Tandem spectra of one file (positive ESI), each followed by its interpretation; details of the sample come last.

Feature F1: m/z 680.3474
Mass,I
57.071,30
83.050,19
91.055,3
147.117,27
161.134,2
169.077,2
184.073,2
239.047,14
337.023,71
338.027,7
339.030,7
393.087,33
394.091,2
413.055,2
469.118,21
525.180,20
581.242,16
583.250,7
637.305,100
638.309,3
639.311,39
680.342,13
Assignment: No annotation. Collision energy 27.5.

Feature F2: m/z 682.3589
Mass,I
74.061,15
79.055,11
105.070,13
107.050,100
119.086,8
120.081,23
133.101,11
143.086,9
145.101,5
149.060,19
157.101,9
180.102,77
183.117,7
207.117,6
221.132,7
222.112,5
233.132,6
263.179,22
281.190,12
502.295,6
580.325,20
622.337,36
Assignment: Main product ions: 622.337 C36H48NO8+, 263.179 C20H23+, 180.102 C10H14NO2+, 149.060 C9H9O2+, 120.081 C8H10N+, 107.050 C7H7O+. Ion C38H52NO10+, likely [M+H]+ of C38H51NO10; structure open. Collision energy 27.5.

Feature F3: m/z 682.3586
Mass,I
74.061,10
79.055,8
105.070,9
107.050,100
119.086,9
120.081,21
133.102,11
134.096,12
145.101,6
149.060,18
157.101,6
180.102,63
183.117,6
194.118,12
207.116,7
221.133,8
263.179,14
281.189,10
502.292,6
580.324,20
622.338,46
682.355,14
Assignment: Ion C38H52NO10+, likely [M+H]+ of C38H51NO10; structure open. Collision energy 27.5.

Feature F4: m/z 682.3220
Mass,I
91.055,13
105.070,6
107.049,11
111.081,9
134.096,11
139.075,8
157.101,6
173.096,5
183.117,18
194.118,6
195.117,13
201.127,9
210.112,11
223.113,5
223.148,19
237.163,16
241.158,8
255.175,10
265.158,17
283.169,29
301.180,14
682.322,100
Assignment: The ion is C37H48NO11+. Collision energy 27.5.

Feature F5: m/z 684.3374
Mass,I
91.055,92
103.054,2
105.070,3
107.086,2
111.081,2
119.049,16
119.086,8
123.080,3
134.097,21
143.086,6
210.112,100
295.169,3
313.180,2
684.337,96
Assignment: Assigned ions: 210.112 C11H16NO3+, 134.097 C9H12N+, 91.055 C7H7+. The ion is C37H50NO11+. Collision energy 27.5.

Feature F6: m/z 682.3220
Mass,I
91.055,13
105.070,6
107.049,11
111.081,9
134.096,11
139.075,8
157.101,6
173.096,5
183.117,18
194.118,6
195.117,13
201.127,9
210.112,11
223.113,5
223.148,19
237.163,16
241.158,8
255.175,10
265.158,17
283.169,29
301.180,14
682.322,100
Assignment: The ion is C37H48NO11+. Collision energy 27.5.

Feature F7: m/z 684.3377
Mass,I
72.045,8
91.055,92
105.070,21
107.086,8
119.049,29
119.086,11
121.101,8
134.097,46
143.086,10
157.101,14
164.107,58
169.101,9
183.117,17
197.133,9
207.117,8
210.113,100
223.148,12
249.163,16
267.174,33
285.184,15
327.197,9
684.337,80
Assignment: Assigned ions: 210.113 C11H16NO3+, 164.107 C10H14NO+, 91.055 C7H7+. Ion C37H50NO11+, likely [M+H]+ of C37H49NO11; structure open. Collision energy 27.5.

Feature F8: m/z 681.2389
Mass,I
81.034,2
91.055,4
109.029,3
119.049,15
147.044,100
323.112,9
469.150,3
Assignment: The ion is C32H41O16+. Collision energy 27.5.

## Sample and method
Study organism: Taxus wallichiana var. chinensis
Instrument: Q Exactive
Project: Reference metabolome of Taxus wallichiana var. chinensis, several tissues, redundant spectra removed
